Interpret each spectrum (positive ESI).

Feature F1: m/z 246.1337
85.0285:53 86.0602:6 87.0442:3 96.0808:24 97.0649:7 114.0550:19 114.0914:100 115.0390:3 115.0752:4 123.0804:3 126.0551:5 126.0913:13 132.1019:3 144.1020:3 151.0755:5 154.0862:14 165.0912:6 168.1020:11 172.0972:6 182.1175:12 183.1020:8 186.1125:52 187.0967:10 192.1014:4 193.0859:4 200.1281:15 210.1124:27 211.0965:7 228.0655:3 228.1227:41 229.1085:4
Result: acylcarnitine; CAR 4:1;O; C11H19NO5; [M+H]+. Eluted at 3.3 min.
Fragment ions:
  228.1227: C11H18NO4+ (loss of H2O)
  211.0965: C11H15O4+ (loss of H2O + NH3)
  210.1124: C11H16NO3+ (loss of 2 H2O)
  200.1281: C10H18NO3+ (loss of CH2O2)
  193.0859: C11H13O3+ (loss of 2 H2O + NH3)
  192.1014: C11H14NO2+ (loss of 3 H2O)
  187.0967: C9H15O4+ (loss of C2H5NO)
  186.1125: C9H16NO3+ (loss of C2H4O2)
  183.1020: C10H15O3+ (loss of CH5NO2)
  182.1175: C10H16NO2+ (loss of CH2O2 + H2O)
  172.0972: C8H14NO3+ (loss of C3H6O2)
  168.1020: C9H14NO2+ (loss of C2H6O3)
  165.0912: C10H13O2+ (loss of CH7NO3)
  154.0862: C8H12NO2+ (loss of C3H8O3)
  151.0755: C9H11O2+ (loss of C2H9NO3)
  126.0913: C7H12NO+
  126.0551: C6H8NO2+
  115.0752: C6H11O2+
  114.0914: C6H12NO+
  114.0550: C5H8NO2+
  97.0649: C6H9O+
  96.0808: C6H10N+
  86.0602: C4H8NO+
  85.0285: C4H5O2+

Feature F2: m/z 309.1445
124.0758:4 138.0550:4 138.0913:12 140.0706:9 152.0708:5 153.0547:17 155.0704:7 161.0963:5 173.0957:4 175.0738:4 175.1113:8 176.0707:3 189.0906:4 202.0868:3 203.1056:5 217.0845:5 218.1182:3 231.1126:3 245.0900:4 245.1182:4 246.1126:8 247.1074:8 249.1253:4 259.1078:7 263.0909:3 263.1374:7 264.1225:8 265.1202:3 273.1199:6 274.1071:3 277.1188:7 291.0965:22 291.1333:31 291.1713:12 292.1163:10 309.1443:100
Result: Composition C15H21N2O5+; not identified further. Eluted at 3.3 min.
Fragment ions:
  309.1443: C15H21N2O5+ (precursor)
  291.1333: C15H19N2O4+ (loss of H2O)
  277.1188: C14H17N2O4+ (loss of CH4O)
  274.1071: C15H16NO4+ (loss of H2O + NH3)
  264.1225: C14H18NO4+ (loss of CH3NO)
  263.0909: C14H15O5+ (loss of CH6N2)
  259.1078: C14H15N2O3+ (loss of CH6O2)
  247.1074: C13H15N2O3+ (loss of C2H6O2)
  246.1126: C14H16NO3+ (loss of CH5NO2)
  231.1126: C13H15N2O2+ (loss of C2H6O3)
  218.1182: C13H16NO2+ (loss of C2H5NO3)
  202.0868: C12H12NO2+
  189.0906: C12H13O2+
  176.0707: C10H10NO2+
  175.1113: C12H15O+
  173.0957: C12H13O+
  161.0963: C11H13O+
  155.0704: C8H11O3+
  153.0547: C8H9O3+
  152.0708: C8H10NO2+
  140.0706: C7H10NO2+
  138.0913: C8H12NO+
  138.0550: C7H8NO2+
  124.0758: C7H10NO+

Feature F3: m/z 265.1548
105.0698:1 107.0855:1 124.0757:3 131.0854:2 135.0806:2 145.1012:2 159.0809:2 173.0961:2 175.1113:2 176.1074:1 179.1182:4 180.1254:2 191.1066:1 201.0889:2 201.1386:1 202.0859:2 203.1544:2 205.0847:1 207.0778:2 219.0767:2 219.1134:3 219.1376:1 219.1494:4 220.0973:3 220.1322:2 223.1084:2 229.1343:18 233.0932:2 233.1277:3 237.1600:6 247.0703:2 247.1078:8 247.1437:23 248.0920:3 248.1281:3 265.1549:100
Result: Composition C14H21N2O3+; not identified further. Eluted at 3.3 min.
Fragment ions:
  265.1549: C14H21N2O3+ (precursor)
  248.1281: C14H18NO3+ (loss of NH3)
  247.1437: C14H19N2O2+ (loss of H2O)
  237.1600: C13H21N2O2+ (loss of CO)
  233.1277: C13H17N2O2+ (loss of CH4O)
  229.1343: C14H17N2O+ (loss of 2 H2O)
  223.1084: C11H15N2O3+ (loss of C3H6)
  220.0973: C12H14NO3+ (loss of C2H7N)
  219.1494: C13H19N2O+ (loss of CH2O2)
  219.1134: C12H15N2O2+ (loss of C2H6O)
  203.1544: C13H19N2+ (loss of CH2O3)
  202.0859: C12H12NO2+ (loss of C2H9NO)
  201.1386: C13H17N2+ (loss of CH2O2 + H2O)
  191.1066: C12H15O2+ (loss of C2H6N2O)
  179.1182: C10H15N2O+ (loss of C4H6O2)
  176.1074: C11H14NO+ (loss of C3H7NO2)
  175.1113: C12H15O+ (loss of C2H6N2O2)
  173.0961: C12H13O+ (loss of C2H8N2O2)
  159.0809: C11H11O+
  145.1012: C11H13+
  135.0806: C9H11O+
  131.0854: C10H11+
  124.0757: C7H10NO+
  107.0855: C8H11+
  105.0698: C8H9+

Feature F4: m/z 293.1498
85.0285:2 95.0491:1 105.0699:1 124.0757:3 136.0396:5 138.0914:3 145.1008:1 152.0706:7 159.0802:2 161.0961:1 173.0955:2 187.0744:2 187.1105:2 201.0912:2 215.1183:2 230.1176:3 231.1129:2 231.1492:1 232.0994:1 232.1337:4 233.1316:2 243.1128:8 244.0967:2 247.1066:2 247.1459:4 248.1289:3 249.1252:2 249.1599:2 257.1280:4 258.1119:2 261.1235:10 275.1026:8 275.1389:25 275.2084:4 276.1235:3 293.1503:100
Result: Composition C15H21N2O4+; not identified further. Eluted at 3.3 min.
Fragment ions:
  293.1503: C15H21N2O4+ (precursor)
  276.1235: C15H18NO4+ (loss of NH3)
  275.1389: C15H19N2O3+ (loss of H2O)
  261.1235: C14H17N2O3+ (loss of CH4O)
  258.1119: C15H16NO3+ (loss of H2O + NH3)
  257.1280: C15H17N2O2+ (loss of 2 H2O)
  249.1599: C14H21N2O2+ (loss of CO2)
  248.1289: C14H18NO3+ (loss of CH3NO)
  244.0967: C14H14NO3+ (loss of CH7NO)
  243.1128: C14H15N2O2+ (loss of CH6O2)
  232.1337: C14H18NO2+ (loss of CH3NO2)
  231.1492: C14H19N2O+ (loss of CH2O3)
  231.1129: C13H15N2O2+ (loss of C2H6O2)
  230.1176: C14H16NO2+ (loss of CH5NO2)
  215.1183: C13H15N2O+ (loss of C2H6O3)
  201.0912: C13H13O2+ (loss of C2H8N2O2)
  187.0744: C12H11O2+
  173.0955: C12H13O+
  161.0961: C11H13O+
  159.0802: C11H11O+
  152.0706: C8H10NO2+
  145.1008: C11H13+
  138.0914: C8H12NO+
  136.0396: C7H6NO2+
  124.0757: C7H10NO+
  105.0699: C8H9+
  95.0491: C6H7O+
  85.0285: C4H5O2+

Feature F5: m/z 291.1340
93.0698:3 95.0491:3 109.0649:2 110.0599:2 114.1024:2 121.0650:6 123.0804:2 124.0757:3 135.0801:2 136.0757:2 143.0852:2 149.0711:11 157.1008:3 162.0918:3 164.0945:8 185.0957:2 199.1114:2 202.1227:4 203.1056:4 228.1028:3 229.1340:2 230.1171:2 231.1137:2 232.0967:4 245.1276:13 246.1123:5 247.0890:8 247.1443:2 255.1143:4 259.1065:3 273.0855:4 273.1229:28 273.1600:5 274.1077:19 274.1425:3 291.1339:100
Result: Composition C15H19N2O4+; not identified further. Eluted at 3.4 min.
Fragment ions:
  291.1339: C15H19N2O4+ (precursor)
  274.1077: C15H16NO4+ (loss of NH3)
  273.1229: C15H17N2O3+ (loss of H2O)
  247.1443: C14H19N2O2+ (loss of CO2)
  246.1123: C14H16NO3+ (loss of CH3NO)
  245.1276: C14H17N2O2+ (loss of CH2O2)
  232.0967: C13H14NO3+ (loss of C2H5NO)
  231.1137: C13H15N2O2+ (loss of C2H4O2)
  230.1171: C14H16NO2+ (loss of CH3NO2)
  229.1340: C14H17N2O+ (loss of CH2O3)
  228.1028: C14H14NO2+ (loss of CH5NO2)
  202.1227: C13H16NO+ (loss of C2H3NO3)
  199.1114: C14H15O+ (loss of CH4N2O3)
  185.0957: C13H13O+
  164.0945: C9H12N2O+•
  162.0918: C10H12NO+
  157.1008: C12H13+
  149.0711: C8H9N2O+
  143.0852: C11H11+
  136.0757: C8H10NO+
  135.0801: C9H11O+
  124.0757: C7H10NO+
  121.0650: C8H9O+
  110.0599: C6H8NO+
  109.0649: C7H9O+
  95.0491: C6H7O+
  93.0698: C7H9+

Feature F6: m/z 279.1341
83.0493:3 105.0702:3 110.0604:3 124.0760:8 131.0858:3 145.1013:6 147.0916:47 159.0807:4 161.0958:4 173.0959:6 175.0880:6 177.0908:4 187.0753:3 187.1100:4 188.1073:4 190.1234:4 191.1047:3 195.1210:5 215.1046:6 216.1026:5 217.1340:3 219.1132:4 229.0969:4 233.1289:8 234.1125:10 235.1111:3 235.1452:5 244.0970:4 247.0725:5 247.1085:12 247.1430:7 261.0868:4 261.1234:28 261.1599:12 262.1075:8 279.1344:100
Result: C14H19N2O4+; most likely C14H18N2O4 as [M+H]+. No structure assigned. Eluted at 3.4 min.
Fragment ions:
  279.1344: C14H19N2O4+ (precursor)
  262.1075: C14H16NO4+ (loss of NH3)
  261.1234: C14H17N2O3+ (loss of H2O)
  247.1085: C13H15N2O3+ (loss of CH4O)
  244.0970: C14H14NO3+ (loss of H2O + NH3)
  234.1125: C13H16NO3+ (loss of CH3NO)
  233.1289: C13H17N2O2+ (loss of CH2O2)
  229.0969: C13H13N2O2+ (loss of CH6O2)
  219.1132: C12H15N2O2+ (loss of C2H4O2)
  217.1340: C13H17N2O+ (loss of CH2O3)
  216.1026: C13H14NO2+ (loss of CH5NO2)
  190.1234: C12H16NO+ (loss of C2H3NO3)
  188.1073: C12H14NO+ (loss of C2H5NO3)
  187.0753: C12H11O2+ (loss of C2H8N2O2)
  177.0908: C11H13O2+
  173.0959: C12H13O+
  161.0958: C11H13O+
  159.0807: C11H11O+
  147.0916: C9H11N2+
  145.1013: C11H13+
  131.0858: C10H11+
  124.0760: C7H10NO+
  110.0604: C6H8NO+
  105.0702: C8H9+
  83.0493: C5H7O+

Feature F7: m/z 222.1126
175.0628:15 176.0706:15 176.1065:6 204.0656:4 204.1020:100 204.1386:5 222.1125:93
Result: C12H16NO3+; most likely C12H15NO3 as [M+H]+. No structure assigned. Eluted at 3.4 min.
Fragment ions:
  222.1125: C12H16NO3+ (precursor)
  204.1020: C12H14NO2+ (loss of H2O)
  176.1065: C11H14NO+ (loss of CH2O2)
  176.0706: C10H10NO2+ (loss of C2H6O)
  175.0628: C10H9NO2+•

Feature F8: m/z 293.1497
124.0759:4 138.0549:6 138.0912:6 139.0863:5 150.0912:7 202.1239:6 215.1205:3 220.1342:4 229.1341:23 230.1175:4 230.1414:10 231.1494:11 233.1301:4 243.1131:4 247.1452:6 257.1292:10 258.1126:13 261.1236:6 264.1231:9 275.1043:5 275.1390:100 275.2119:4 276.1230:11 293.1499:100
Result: Composition C15H21N2O4+; not identified further. Eluted at 3.4 min.
Fragment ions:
  293.1499: C15H21N2O4+ (precursor)
  276.1230: C15H18NO4+ (loss of NH3)
  275.1390: C15H19N2O3+ (loss of H2O)
  264.1231: C14H18NO4+ (loss of CH3N)
  261.1236: C14H17N2O3+ (loss of CH4O)
  258.1126: C15H16NO3+ (loss of H2O + NH3)
  257.1292: C15H17N2O2+ (loss of 2 H2O)
  243.1131: C14H15N2O2+ (loss of CH6O2)
  231.1494: C14H19N2O+ (loss of CH2O3)
  230.1414: C14H18N2O+•
  230.1175: C14H16NO2+ (loss of CH5NO2)
  229.1341: C14H17N2O+ (loss of CH2O2 + H2O)
  220.1342: C13H18NO2+ (loss of C2H3NO2)
  150.0912: C9H12NO+
  139.0863: C7H11N2O+
  138.0912: C8H12NO+
  138.0549: C7H8NO2+

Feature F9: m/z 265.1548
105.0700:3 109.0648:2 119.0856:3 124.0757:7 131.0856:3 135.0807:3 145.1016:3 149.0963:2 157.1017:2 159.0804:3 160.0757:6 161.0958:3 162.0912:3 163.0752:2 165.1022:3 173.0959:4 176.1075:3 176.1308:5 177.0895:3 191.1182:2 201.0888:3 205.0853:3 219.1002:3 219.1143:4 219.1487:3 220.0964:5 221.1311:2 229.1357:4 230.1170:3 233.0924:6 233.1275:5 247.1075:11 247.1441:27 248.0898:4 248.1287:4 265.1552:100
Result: Composition C14H21N2O3+; not identified further. Eluted at 3.5 min.
Fragment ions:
  265.1552: C14H21N2O3+ (precursor)
  248.1287: C14H18NO3+ (loss of NH3)
  247.1441: C14H19N2O2+ (loss of H2O)
  230.1170: C14H16NO2+ (loss of H2O + NH3)
  220.0964: C12H14NO3+ (loss of C2H7N)
  219.1487: C13H19N2O+ (loss of CH2O2)
  205.0853: C12H13O3+ (loss of C2H8N2)
  191.1182: C11H15N2O+ (loss of C3H6O2)
  176.1308: C11H16N2+•
  176.1075: C11H14NO+ (loss of C3H7NO2)
  173.0959: C12H13O+ (loss of C2H8N2O2)
  165.1022: C9H13N2O+
  163.0752: C10H11O2+
  162.0912: C10H12NO+
  161.0958: C11H13O+
  160.0757: C10H10NO+
  159.0804: C11H11O+
  157.1017: C12H13+
  149.0963: C10H13O+
  145.1016: C11H13+
  135.0807: C9H11O+
  131.0856: C10H11+
  124.0757: C7H10NO+
  119.0856: C9H11+
  109.0648: C7H9O+
  105.0700: C8H9+

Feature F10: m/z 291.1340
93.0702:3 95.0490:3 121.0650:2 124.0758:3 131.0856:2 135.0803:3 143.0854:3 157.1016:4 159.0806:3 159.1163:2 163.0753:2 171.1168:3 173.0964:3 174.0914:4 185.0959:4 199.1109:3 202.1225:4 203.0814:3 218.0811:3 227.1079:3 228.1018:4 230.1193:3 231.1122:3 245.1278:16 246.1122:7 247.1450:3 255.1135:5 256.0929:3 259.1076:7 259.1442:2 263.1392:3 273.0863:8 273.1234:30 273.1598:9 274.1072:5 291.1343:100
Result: Composition C15H19N2O4+; not identified further. Eluted at 3.5 min.
Fragment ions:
  291.1343: C15H19N2O4+ (precursor)
  274.1072: C15H16NO4+ (loss of NH3)
  273.1234: C15H17N2O3+ (loss of H2O)
  263.1392: C14H19N2O3+ (loss of CO)
  259.1076: C14H15N2O3+ (loss of CH4O)
  255.1135: C15H15N2O2+ (loss of 2 H2O)
  247.1450: C14H19N2O2+ (loss of CO2)
  246.1122: C14H16NO3+ (loss of CH3NO)
  245.1278: C14H17N2O2+ (loss of CH2O2)
  231.1122: C13H15N2O2+ (loss of C2H4O2)
  228.1018: C14H14NO2+ (loss of CH5NO2)
  218.0811: C12H12NO3+ (loss of C3H7NO)
  203.0814: C11H11N2O2+ (loss of C4H8O2)
  202.1225: C13H16NO+ (loss of C2H3NO3)
  199.1109: C14H15O+ (loss of CH4N2O3)
  185.0959: C13H13O+
  174.0914: C11H12NO+
  173.0964: C12H13O+
  171.1168: C13H15+
  163.0753: C10H11O2+
  159.1163: C12H15+
  159.0806: C11H11O+
  157.1016: C12H13+
  143.0854: C11H11+
  135.0803: C9H11O+
  131.0856: C10H11+
  124.0758: C7H10NO+
  121.0650: C8H9O+
  95.0490: C6H7O+
  93.0702: C7H9+

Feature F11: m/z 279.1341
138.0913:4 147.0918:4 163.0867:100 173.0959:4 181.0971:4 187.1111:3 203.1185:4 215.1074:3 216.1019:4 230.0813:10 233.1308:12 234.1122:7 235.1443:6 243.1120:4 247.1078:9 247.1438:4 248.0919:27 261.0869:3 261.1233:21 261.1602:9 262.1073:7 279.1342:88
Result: Ion formula probably C14H19N2O4+. Eluted at 3.5 min.
Fragment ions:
  279.1342: C14H19N2O4+ (precursor)
  262.1073: C14H16NO4+ (loss of NH3)
  261.1233: C14H17N2O3+ (loss of H2O)
  248.0919: C13H14NO4+ (loss of CH5N)
  247.1078: C13H15N2O3+ (loss of CH4O)
  243.1120: C14H15N2O2+ (loss of 2 H2O)
  235.1443: C13H19N2O2+ (loss of CO2)
  234.1122: C13H16NO3+ (loss of CH3NO)
  230.0813: C13H12NO3+ (loss of CH7NO)
  216.1019: C13H14NO2+ (loss of CH5NO2)
  181.0971: C9H13N2O2+ (loss of C5H6O2)
  163.0867: C9H11N2O+

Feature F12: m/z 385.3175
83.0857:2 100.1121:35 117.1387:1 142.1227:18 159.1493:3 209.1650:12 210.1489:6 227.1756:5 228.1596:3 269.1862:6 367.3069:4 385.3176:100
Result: Composition C20H41N4O3+; not identified further. Likely class: Carboxylic acids and derivatives. Eluted at 3.5 min.
Fragment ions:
  385.3176: C20H41N4O3+ (precursor)
  367.3069: C20H39N4O2+ (loss of H2O)
  269.1862: C14H25N2O3+
  228.1596: C12H22NO3+
  227.1756: C12H23N2O2+
  210.1489: C12H20NO2+
  209.1650: C12H21N2O+
  159.1493: C8H19N2O+
  142.1227: C8H16NO+
  100.1121: C6H14N+
  83.0857: C6H11+

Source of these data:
Source given for the study: environmental samples
Acquired on: Q Exactive
Preparation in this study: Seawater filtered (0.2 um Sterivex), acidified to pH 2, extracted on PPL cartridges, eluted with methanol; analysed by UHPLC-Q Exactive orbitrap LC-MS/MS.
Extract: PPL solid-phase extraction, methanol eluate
Setting: dark incubation experiment
Material: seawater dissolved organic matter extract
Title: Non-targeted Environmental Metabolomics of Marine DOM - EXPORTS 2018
